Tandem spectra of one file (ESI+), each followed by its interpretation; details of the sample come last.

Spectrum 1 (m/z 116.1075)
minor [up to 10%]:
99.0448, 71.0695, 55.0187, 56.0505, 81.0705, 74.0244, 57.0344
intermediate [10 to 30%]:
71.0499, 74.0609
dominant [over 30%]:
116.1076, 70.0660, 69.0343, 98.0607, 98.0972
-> The ion is C6H14NO+. (p = 1.00). tR 1.0 min.
Annotated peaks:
  55.0187 C3H3O+ (C3H11N lost)
  56.0505 C3H6N+ (C3H8O lost)
  57.0344 C3H5O+ (C3H9N lost)
  70.0660 C4H8N+ (C2H6O lost)
  71.0499 C4H7O+ (C2H7N lost)
  74.0609 C3H8NO+ (C3H6 lost)
  81.0705 C6H9+ (H2O + NH3 lost)
  98.0972 C6H12N+ (H2O lost)
  116.1076 precursor

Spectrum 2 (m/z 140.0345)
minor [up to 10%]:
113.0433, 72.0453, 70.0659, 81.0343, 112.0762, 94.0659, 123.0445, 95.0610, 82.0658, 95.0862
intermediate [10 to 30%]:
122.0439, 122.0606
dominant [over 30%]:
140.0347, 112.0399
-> Ion C6H6NO3+, likely [M+H]+ of C6H5NO3; structure open. (p = 0.96). tR 1.0 min.
Annotated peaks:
  81.0343 C5H5O+ (CHNO2 lost)
  112.0399 C5H6NO2+ (CO lost)
  140.0347 precursor

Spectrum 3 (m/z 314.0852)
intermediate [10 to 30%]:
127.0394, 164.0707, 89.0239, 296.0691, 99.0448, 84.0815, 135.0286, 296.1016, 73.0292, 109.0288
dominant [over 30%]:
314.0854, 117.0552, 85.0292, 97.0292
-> The ion is C11H17NNaO8+. This ion alone may not settle the call. (p = 0.92). tR 0.8 min.
Annotated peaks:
  73.0292 C3H5O2+
  84.0815 C5H10N+
  85.0292 C4H5O2+
  89.0239 C3H5O3+
  97.0292 C5H5O2+
  99.0448 C5H7O2+
  109.0288 C6H5O2+
  117.0552 C5H9O3+
  127.0394 C6H7O3+
  135.0286 C4H7O5+
  164.0707 C9H10NO2+
  314.0854 precursor

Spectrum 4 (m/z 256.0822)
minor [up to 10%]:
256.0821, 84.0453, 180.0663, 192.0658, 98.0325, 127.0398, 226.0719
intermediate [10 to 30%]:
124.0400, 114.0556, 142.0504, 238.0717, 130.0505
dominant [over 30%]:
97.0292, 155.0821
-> The ion is C11H14NO6+. Likely class: Carboxylic acids and derivatives. (p = 0.99). tR 0.8 min.
Annotated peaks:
  84.0453 C4H6NO+
  97.0292 C5H5O2+
  114.0556 C5H8NO2+
  124.0400 C6H6NO2+
  127.0398 C6H7O3+
  130.0505 C5H8NO3+
  142.0504 C6H8NO3+
  180.0663 C9H10NO3+ (C2H4O3 lost)
  192.0658 C10H10NO3+ (CH2O2 + H2O lost)
  226.0719 C10H12NO5+ (CH2O lost)
  238.0717 C11H12NO5+ (H2O lost)
  256.0821 precursor

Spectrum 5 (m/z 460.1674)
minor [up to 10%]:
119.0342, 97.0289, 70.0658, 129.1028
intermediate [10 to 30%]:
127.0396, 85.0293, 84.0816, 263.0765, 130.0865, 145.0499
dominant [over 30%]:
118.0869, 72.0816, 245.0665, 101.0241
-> The ion is C16H30NO14+. (p = 1.00). tR 0.9 min.
Annotated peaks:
  85.0293 C4H5O2+
  97.0289 C5H5O2+
  101.0241 C4H5O3+
  119.0342 C4H7O4+
  127.0396 C6H7O3+
  145.0499 C6H9O4+
  245.0665 C10H13O7+

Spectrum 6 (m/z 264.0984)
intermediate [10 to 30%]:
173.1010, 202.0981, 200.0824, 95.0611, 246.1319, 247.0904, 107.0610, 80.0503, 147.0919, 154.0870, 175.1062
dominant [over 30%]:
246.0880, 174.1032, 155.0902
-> Ion C12H14N3O4+, likely [M+H]+ of C12H13N3O4; structure open. (p = 0.92). tR 1.1 min.
Chance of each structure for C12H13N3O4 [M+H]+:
  O=Cc1ccc(CO)n1C(Cc1cnc[nH]1)C(=O)O (in silico) (15%)
  none of these (85%)
Annotated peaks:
  80.0503 C5H6N+
  95.0611 C5H7N2+
  107.0610 C6H7N2+
  147.0919 C9H11N2+
  154.0870 C8H12NO2+
  174.1032 C10H12N3+ (C2H2O4 lost)
  200.0824 C11H10N3O+ (CH2O2 + H2O lost)
  202.0981 C11H12N3O+ (CH2O3 lost)
  246.0880 C12H12N3O3+ (H2O lost)

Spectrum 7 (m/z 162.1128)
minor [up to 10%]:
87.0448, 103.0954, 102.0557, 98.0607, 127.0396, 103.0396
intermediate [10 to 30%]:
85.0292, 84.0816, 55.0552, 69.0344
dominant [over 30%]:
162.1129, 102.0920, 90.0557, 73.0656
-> The ion is C7H16NO3+. (p = 1.00). tR 0.7 min.
Annotated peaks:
  55.0552 C4H7+
  69.0344 C4H5O+ (C3H11NO2 lost)
  73.0656 C4H9O+ (C3H7NO2 lost)
  84.0816 C5H10N+ (C2H6O3 lost)
  85.0292 C4H5O2+ (C3H11NO lost)
  87.0448 C4H7O2+ (C3H9NO lost)
  90.0557 C3H8NO2+ (C4H8O lost)
  98.0607 C5H8NO+ (C2H8O2 lost)
  102.0557 C4H8NO2+ (C3H8O lost)
  102.0920 C5H12NO+ (C2H4O2 lost)
  103.0396 C4H7O3+ (C3H9N lost)
  162.1129 precursor

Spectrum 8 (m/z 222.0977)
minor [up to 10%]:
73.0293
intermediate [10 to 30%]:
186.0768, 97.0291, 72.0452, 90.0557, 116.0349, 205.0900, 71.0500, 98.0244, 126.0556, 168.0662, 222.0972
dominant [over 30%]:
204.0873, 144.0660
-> Ion C8H16NO6+, likely [M+H]+ of C8H15NO6; structure open. (p = 0.98). tR 0.9 min.
Annotated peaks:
  71.0500 C4H7O+
  72.0452 C3H6NO+
  73.0293 C3H5O2+
  90.0557 C3H8NO2+
  97.0291 C5H5O2+
  98.0244 C4H4NO2+
  116.0349 C4H6NO3+
  126.0556 C6H8NO2+ (C2H8O4 lost)
  144.0660 C6H10NO3+ (C2H6O3 lost)
  168.0662 C8H10NO3+ (3 H2O lost)
  186.0768 C8H12NO4+ (2 H2O lost)
  204.0873 C8H14NO5+ (H2O lost)
  222.0972 precursor

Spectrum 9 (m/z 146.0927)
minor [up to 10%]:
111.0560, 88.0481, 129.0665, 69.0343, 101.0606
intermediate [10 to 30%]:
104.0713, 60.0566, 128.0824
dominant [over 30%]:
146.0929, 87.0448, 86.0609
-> [M+H]+, C5H11N3O2, NC(=N)NCCCC(=O)O, 4-guanidinobutanoic acid [level 2] A positional isomer or stereoisomer could give the same spectrum. (Organic acids and derivatives / Carboxylic acids and derivatives). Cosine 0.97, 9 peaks. tR 0.9 min.
Annotated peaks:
  69.0343 C4H5O+ (CH7N3O lost)
  86.0609 C4H8NO+ (CH4N2O lost)
  87.0448 C4H7O2+ (piece *CCCC(=O)O)
  104.0713 C4H10NO2+ (CH2N2 lost)
  111.0560 C5H7N2O+ (H2O + NH3 lost)
  128.0824 C5H10N3O+ (H2O lost)
  129.0665 C5H9N2O2+ (NH3 lost)
  146.0929 precursor

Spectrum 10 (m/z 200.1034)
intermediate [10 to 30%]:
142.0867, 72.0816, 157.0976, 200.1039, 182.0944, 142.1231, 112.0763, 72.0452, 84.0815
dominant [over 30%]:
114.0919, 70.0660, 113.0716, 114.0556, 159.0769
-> The ion is C8H14N3O3+. (p = 1.00). tR 1.0 min.
Annotated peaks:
  70.0660 C4H8N+
  72.0452 C3H6NO+
  72.0816 C4H10N+
  84.0815 C5H10N+
  112.0763 C6H10NO+ (C2H4N2O2 lost)
  113.0716 C5H9N2O+ (C3H5NO2 lost)
  114.0556 C5H8NO2+ (C3H6N2O lost)
  114.0919 C6H12NO+ (C2H2N2O2 lost)
  142.0867 C7H12NO2+ (CH2N2O lost)
  157.0976 C7H13N2O2+ (HNCO lost)
  159.0769 C6H11N2O3+ (C2H3N lost)
  182.0944 C8H12N3O2+ (H2O lost)
  200.1039 precursor

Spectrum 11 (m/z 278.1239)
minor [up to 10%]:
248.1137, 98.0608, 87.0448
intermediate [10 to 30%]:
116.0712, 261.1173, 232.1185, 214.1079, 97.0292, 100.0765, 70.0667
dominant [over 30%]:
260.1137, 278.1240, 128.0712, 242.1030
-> The ion is C11H20NO7+. Likely class: Carboxylic acids and derivatives. (p = 1.00). tR 0.7 min.
Annotated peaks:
  87.0448 C4H7O2+
  97.0292 C5H5O2+
  98.0608 C5H8NO+
  100.0765 C5H10NO+
  116.0712 C5H10NO2+
  128.0712 C6H10NO2+
  214.1079 C10H16NO4+ (CH2O2 + H2O lost)
  232.1185 C10H18NO5+ (CH2O2 lost)
  242.1030 C11H16NO5+ (2 H2O lost)
  248.1137 C10H18NO6+ (CH2O lost)
  260.1137 C11H18NO6+ (H2O lost)
  278.1240 precursor

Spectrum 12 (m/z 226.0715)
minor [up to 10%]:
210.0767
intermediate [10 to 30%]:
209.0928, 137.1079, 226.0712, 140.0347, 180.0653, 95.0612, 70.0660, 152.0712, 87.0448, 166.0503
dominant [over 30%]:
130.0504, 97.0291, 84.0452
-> The ion is C10H12NO5+. Likely class: Carboxylic acids and derivatives. (p = 1.00). tR 0.8 min.
Annotated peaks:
  70.0660 C4H8N+
  84.0452 C4H6NO+
  87.0448 C4H7O2+
  97.0291 C5H5O2+
  130.0504 C5H8NO3+ (C5H4O2 lost)
  140.0347 C6H6NO3+ (C4H6O2 lost)
  152.0712 C8H10NO2+ (C2H2O3 lost)
  166.0503 C8H8NO3+ (C2H4O2 lost)
  226.0712 precursor

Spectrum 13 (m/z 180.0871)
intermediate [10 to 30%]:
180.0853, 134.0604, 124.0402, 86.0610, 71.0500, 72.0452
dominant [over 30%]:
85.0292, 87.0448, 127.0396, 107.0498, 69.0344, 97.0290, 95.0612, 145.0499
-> The ion is C6H14NO5+. (p = 0.99). tR 0.9 min.
Annotated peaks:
  69.0344 C4H5O+
  71.0500 C4H7O+
  72.0452 C3H6NO+
  85.0292 C4H5O2+ (C2H9NO3 lost)
  86.0610 C4H8NO+ (C2H6O4 lost)
  87.0448 C4H7O2+ (C2H7NO3 lost)
  97.0290 C5H5O2+ (CH9NO3 lost)
  127.0396 C6H7O3+ (2 H2O + NH3 lost)
  145.0499 C6H9O4+ (H2O + NH3 lost)

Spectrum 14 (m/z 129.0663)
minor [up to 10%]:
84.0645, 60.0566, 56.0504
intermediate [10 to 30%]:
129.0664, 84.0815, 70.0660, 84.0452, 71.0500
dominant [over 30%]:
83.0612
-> The ion is C5H9N2O2+. Likely class: Carboxylic acids and derivatives. (p = 1.00). tR 0.7 min.
Chance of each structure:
  Glutamine, NC(=O)CCC(N)C(=O)O as [M+H-H2O]+ (30%)
  2-Amino-4-cyanobutanoic acid, N#CCCC(N)C(=O)O as [M+H]+ (17%)
  5-amino-3,4-dihydro-2H-pyrrole-2-carboxylic acid, NC1=NC(C(=O)O)CC1 as [M+H]+ (6%)
  none of these (47%)
Annotated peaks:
  70.0660 C4H8N+ (CHNO2 lost)
  71.0500 C4H7O+ (CH2N2O lost)
  83.0612 C4H7N2+ (CH2O2 lost)
  84.0452 C4H6NO+ (CH3NO lost)
  129.0664 precursor

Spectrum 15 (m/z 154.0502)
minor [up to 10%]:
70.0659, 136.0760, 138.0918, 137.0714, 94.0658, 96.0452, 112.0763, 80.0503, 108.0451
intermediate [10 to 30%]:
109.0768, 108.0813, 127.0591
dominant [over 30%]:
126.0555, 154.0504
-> The ion is C7H8NO3+. (p = 0.98). tR 1.0 min.
Annotated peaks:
  70.0659 C4H8N+ (C3O3 lost)
  126.0555 C6H8NO2+ (CO lost)
  154.0504 precursor

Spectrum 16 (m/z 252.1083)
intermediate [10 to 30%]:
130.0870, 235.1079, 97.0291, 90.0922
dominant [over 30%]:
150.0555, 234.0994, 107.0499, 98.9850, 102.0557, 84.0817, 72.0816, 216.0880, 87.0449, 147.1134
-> Ion C9H18NO7+, likely [M+H]+ of C9H17NO7; structure open. (p = 0.99). tR 0.9 min.
Annotated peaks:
  72.0816 C4H10N+
  84.0817 C5H10N+
  87.0449 C4H7O2+
  90.0922 C4H12NO+
  97.0291 C5H5O2+
  102.0557 C4H8NO2+
  107.0499 C7H7O+
  130.0870 C6H12NO2+
  150.0555 C8H8NO2+
  216.0880 C9H14NO5+ (2 H2O lost)
  234.0994 C9H16NO6+ (H2O lost)

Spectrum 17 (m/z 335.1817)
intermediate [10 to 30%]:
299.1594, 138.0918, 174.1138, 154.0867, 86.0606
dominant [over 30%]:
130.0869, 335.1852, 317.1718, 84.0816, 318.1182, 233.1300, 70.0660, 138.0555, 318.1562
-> Ion formula probably C14H27N2O7+. (p = 0.60). tR 0.9 min.
Annotated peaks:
  70.0660 C4H8N+
  84.0816 C5H10N+
  86.0606 C4H8NO+
  130.0869 C6H12NO2+
  138.0555 C7H8NO2+
  138.0918 C8H12NO+
  154.0867 C8H12NO2+
  174.1138 C8H16NO3+
  233.1300 C13H17N2O2+
  317.1718 C14H25N2O6+ (H2O lost)
  318.1562 C14H24NO7+ (NH3 lost)
  335.1852 precursor

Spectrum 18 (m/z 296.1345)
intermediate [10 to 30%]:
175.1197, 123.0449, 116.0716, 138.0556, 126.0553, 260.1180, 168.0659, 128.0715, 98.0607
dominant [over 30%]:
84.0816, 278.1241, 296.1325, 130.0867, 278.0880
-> Ion C11H22NO8+, likely [M+H]+ of C11H21NO8; structure open. (p = 0.94). tR 0.7 min.
Annotated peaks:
  84.0816 C5H10N+
  98.0607 C5H8NO+
  116.0716 C5H10NO2+
  123.0449 C7H7O2+
  126.0553 C6H8NO2+
  128.0715 C6H10NO2+
  130.0867 C6H12NO2+
  138.0556 C7H8NO2+
  168.0659 C8H10NO3+
  278.1241 C11H20NO7+ (H2O lost)
  296.1325 precursor

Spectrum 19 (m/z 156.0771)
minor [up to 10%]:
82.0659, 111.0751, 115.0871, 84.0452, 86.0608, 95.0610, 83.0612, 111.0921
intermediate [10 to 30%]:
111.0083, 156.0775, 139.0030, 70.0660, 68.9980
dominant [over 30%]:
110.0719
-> Ion C6H10N3O2+, likely [M+H]+ of C6H9N3O2; structure open. (p = 0.92). tR 1.0 min.
Chance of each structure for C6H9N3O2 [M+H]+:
  histidine, NC(Cc1c[nH]cn1)C(=O)O (25%)
  none of these (75%)
Annotated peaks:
  68.9980 C3HO2+ (C3H9N3 lost)
  70.0660 C4H8N+ (C2H2N2O2 lost)
  82.0659 C5H8N+ (CH2N2O2 lost)
  83.0612 C4H7N2+ (C2H3NO2 lost)
  84.0452 C4H6NO+ (C2H4N2O lost)
  86.0608 C4H8NO+ (C2H2N2O lost)
  95.0610 C5H7N2+ (CH3NO2 lost)
  110.0719 C5H8N3+ (CH2O2 lost)
  156.0775 precursor

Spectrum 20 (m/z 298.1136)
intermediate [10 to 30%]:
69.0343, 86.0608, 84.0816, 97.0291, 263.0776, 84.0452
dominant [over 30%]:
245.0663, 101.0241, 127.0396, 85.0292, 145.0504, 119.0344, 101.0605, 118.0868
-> The ion is C10H20NO9+. (p = 0.99). tR 0.9 min.
Annotated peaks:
  69.0343 C4H5O+
  85.0292 C4H5O2+
  97.0291 C5H5O2+
  101.0241 C4H5O3+
  101.0605 C5H9O2+
  119.0344 C4H7O4+
  127.0396 C6H7O3+
  145.0504 C6H9O4+
  245.0663 C10H13O7+ (2 H2O + NH3 lost)
  263.0776 C10H15O8+ (H2O + NH3 lost)

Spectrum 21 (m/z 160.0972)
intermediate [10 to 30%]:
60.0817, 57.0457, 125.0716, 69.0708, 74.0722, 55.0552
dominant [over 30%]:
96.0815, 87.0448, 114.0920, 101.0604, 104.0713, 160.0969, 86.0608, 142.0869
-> The ion is C7H14NO3+. (p = 1.00). tR 0.9 min.
Annotated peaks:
  55.0552 C4H7+
  60.0817 C3H10N+
  69.0708 C5H9+ (C2H5NO3 lost)
  86.0608 C4H8NO+ (C3H6O2 lost)
  87.0448 C4H7O2+ (C3H7NO lost)
  96.0815 C6H10N+ (CH2O2 + H2O lost)
  101.0604 C5H9O2+ (C2H5NO lost)
  104.0713 C4H10NO2+ (C3H4O lost)
  114.0920 C6H12NO+ (CH2O2 lost)
  142.0869 C7H12NO2+ (H2O lost)
  160.0969 precursor

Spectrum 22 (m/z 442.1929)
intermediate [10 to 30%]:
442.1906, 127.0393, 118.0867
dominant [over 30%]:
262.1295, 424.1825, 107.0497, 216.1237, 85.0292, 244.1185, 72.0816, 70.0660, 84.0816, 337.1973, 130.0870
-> Ion C17H32NO12+, likely [M+H]+ of C17H31NO12; structure open. (p = 0.94). tR 1.0 min.
Annotated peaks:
  70.0660 C4H8N+
  72.0816 C4H10N+
  84.0816 C5H10N+
  85.0292 C4H5O2+
  107.0497 C7H7O+
  118.0867 C5H12NO2+
  127.0393 C6H7O3+
  130.0870 C6H12NO2+
  216.1237 C10H18NO4+
  244.1185 C11H18NO5+
  262.1295 C11H20NO6+
  442.1906 precursor

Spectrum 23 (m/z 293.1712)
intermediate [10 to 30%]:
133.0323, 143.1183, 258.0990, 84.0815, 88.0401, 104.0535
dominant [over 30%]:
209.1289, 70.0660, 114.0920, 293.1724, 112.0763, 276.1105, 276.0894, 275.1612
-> Ion C12H25N2O6+, likely [M+H]+ of C12H24N2O6; structure open. Likely class: Organooxygen compounds. (p = 0.93). tR 0.8 min.
Chance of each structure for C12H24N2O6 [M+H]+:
  CC(=O)NCCCCNCC(=O)C(O)C(O)C(O)CO (in silico) (16%)
  none of these (84%)
Annotated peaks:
  70.0660 C4H8N+
  84.0815 C5H10N+
  88.0401 C3H6NO2+
  112.0763 C6H10NO+
  114.0920 C6H12NO+
  143.1183 C7H15N2O+
  209.1289 C11H17N2O2+ (CH8O4 lost)
  275.1612 C12H23N2O5+ (H2O lost)
  293.1724 precursor

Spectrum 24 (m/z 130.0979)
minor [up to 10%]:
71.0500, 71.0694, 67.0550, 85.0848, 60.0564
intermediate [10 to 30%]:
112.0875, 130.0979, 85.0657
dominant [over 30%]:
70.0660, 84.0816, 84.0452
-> The ion is C5H12N3O+. (p = 0.98). tR 1.0 min.
Annotated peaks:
  70.0660 C4H8N+ (CH4N2O lost)
  71.0500 C4H7O+ (CH5N3 lost)
  84.0452 C4H6NO+ (CH6N2 lost)
  112.0875 C5H10N3+ (H2O lost)
  130.0979 precursor

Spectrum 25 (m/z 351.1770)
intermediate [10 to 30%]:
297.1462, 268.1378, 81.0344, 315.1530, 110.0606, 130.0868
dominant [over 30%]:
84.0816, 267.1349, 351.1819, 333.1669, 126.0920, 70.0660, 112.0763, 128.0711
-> Not annotated. tR 0.8 min.

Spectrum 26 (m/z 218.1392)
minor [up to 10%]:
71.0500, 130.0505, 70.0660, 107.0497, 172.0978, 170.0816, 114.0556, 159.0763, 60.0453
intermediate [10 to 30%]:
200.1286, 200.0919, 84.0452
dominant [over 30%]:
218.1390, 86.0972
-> The ion is C10H20NO4+. (p = 0.99). tR 1.0 min.
Annotated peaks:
  60.0453 C2H6NO+
  70.0660 C4H8N+
  71.0500 C4H7O+
  84.0452 C4H6NO+
  86.0972 C5H12N+
  107.0497 C7H7O+
  114.0556 C5H8NO2+
  130.0505 C5H8NO3+ (C5H12O lost)
  170.0816 C8H12NO3+ (C2H8O lost)
  172.0978 C8H14NO3+ (C2H6O lost)
  200.1286 C10H18NO3+ (H2O lost)
  218.1390 precursor

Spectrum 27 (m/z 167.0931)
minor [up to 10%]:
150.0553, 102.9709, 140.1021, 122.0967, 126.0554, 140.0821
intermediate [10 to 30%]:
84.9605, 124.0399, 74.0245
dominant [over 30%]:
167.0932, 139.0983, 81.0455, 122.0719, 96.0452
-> Ion C7H11N4O+, likely [M+H]+ of C7H10N4O; structure open. (p = 0.98). tR 0.8 min.
Chance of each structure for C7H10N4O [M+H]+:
  4-amino-5-formamidomethyl-2-methylpyrimidine, Cc1ncc(CNC=O)c(N)n1 (41%)
  none of these (59%)
Annotated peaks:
  81.0455 C4H5N2+ (C3H6N2O lost)
  96.0452 C5H6NO+ (C2H5N3 lost)
  122.0719 C6H8N3+ (CH3NO lost)
  139.0983 C6H11N4+ (CO lost)
  140.0821 C6H10N3O+ (HCN lost)
  167.0932 precursor

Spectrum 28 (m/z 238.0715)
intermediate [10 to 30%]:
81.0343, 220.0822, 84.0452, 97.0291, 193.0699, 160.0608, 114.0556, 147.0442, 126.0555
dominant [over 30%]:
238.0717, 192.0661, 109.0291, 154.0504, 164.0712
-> The ion is C11H12NO5+. Likely class: Carboxylic acids and derivatives. (p = 1.00). tR 0.8 min.
Annotated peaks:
  81.0343 C5H5O+
  84.0452 C4H6NO+
  97.0291 C5H5O2+
  109.0291 C6H5O2+
  114.0556 C5H8NO2+
  126.0555 C6H8NO2+
  147.0442 C9H7O2+ (C2H5NO3 lost)
  154.0504 C7H8NO3+ (C4H4O2 lost)
  164.0712 C9H10NO2+ (C2H2O3 lost)
  192.0661 C10H10NO3+ (CH2O2 lost)
  238.0717 precursor

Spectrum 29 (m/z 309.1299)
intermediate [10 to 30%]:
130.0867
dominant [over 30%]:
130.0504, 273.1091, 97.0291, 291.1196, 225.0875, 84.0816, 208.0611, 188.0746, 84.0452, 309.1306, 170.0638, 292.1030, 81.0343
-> Ion C11H21N2O8+, likely [M+H]+ of C11H20N2O8; structure open. Likely class: Carboxylic acids and derivatives. (p = 0.99). tR 0.7 min.
Chance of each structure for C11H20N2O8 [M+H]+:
  NC(=O)CCC(NCC(=O)C(O)C(O)C(O)CO)C(=O)O (14%)
  none of these (86%)
Annotated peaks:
  81.0343 C5H5O+
  84.0452 C4H6NO+
  84.0816 C5H10N+
  97.0291 C5H5O2+
  130.0504 C5H8NO3+
  130.0867 C6H12NO2+
  208.0611 C10H10NO4+
  225.0875 C10H13N2O4+ (CH8O4 lost)
  273.1091 C11H17N2O6+ (2 H2O lost)
  291.1196 C11H19N2O7+ (H2O lost)
  309.1306 precursor

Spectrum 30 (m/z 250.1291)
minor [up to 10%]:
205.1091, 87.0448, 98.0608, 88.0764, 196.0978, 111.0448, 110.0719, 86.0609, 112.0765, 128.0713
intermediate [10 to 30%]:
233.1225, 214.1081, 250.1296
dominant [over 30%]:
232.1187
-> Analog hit: a known compound | O=CC(NCC(O)C(O)CO)C(O)C(O)C(O)CO | [M+H]+ | delta -34.0055 | -H2O2. Formula C10H19NO6, [M+H]+. The link is tentative. tR 0.9 min.
Annotated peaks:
  86.0609 C4H8NO+
  87.0448 C4H7O2+
  88.0764 C4H10NO+
  98.0608 C5H8NO+
  112.0765 C6H10NO+
  128.0713 C6H10NO2+
  196.0978 C10H14NO3+ (3 H2O lost)
  214.1081 C10H16NO4+ (2 H2O lost)
  232.1187 C10H18NO5+ (H2O lost)
  250.1296 precursor

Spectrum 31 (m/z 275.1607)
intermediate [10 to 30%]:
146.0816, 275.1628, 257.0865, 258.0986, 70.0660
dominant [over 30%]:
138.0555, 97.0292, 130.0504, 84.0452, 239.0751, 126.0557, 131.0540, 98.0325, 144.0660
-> The ion is C12H23N2O5+. This ion alone may not settle the call. (p = 0.94). tR 0.8 min.
Annotated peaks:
  70.0660 C4H8N+
  84.0452 C4H6NO+
  97.0292 C5H5O2+
  126.0557 C6H8NO2+
  130.0504 C5H8NO3+
  138.0555 C7H8NO2+
  144.0660 C6H10NO3+
  146.0816 C6H12NO3+
  275.1628 precursor

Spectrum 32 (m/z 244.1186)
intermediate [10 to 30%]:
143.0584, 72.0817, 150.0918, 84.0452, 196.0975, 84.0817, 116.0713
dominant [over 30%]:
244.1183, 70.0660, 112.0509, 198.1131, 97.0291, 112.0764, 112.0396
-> The ion is C11H18NO5+. Likely class: Carboxylic acids and derivatives. (p = 0.98). tR 0.8 min.
Annotated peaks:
  70.0660 C4H8N+
  72.0817 C4H10N+
  84.0452 C4H6NO+
  84.0817 C5H10N+
  97.0291 C5H5O2+
  112.0396 C5H6NO2+
  112.0764 C6H10NO+
  116.0713 C5H10NO2+
  150.0918 C9H12NO+ (C2H6O4 lost)
  196.0975 C10H14NO3+ (CH4O2 lost)
  198.1131 C10H16NO3+ (CH2O2 lost)
  244.1183 precursor

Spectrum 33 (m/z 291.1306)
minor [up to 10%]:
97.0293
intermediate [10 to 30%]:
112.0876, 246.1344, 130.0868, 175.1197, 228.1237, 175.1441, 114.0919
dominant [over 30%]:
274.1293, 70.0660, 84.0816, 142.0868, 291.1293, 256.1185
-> Ion C10H19N4O6+, likely [M+H]+ of C10H18N4O6; structure open. (p = 0.95). tR 0.8 min.
Chance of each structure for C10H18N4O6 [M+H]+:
  Argininosuccinic acid, N=C(NCCCC(N)C(=O)O)NC(CC(=O)O)C(=O)O (16%)
  N2-(3-Carboxy-2-hydroxy-1-oxopropyl)arginine, N=C(N)NCCCC(NC(=O)C(O)CC(=O)O)C(=O)O (8%)
  N=C(N)NCCCC(NC(=O)CC(O)C(=O)O)C(=O)O (7%)
  none of these (69%)
Annotated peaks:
  70.0660 C4H8N+
  84.0816 C5H10N+
  97.0293 C5H5O2+
  112.0876 C5H10N3+
  114.0919 C6H12NO+
  130.0868 C6H12NO2+
  142.0868 C7H12NO2+
  175.1197 C6H15N4O2+
  175.1441 C8H19N2O2+
  228.1237 C9H16N4O3+•
  256.1185 C10H16N4O4+•
  274.1293 C10H18N4O5+•
  291.1293 precursor

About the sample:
Organism or sample type: Cyrtopodium glutiniferum
Instrument: Q Exactive Plus
Preparation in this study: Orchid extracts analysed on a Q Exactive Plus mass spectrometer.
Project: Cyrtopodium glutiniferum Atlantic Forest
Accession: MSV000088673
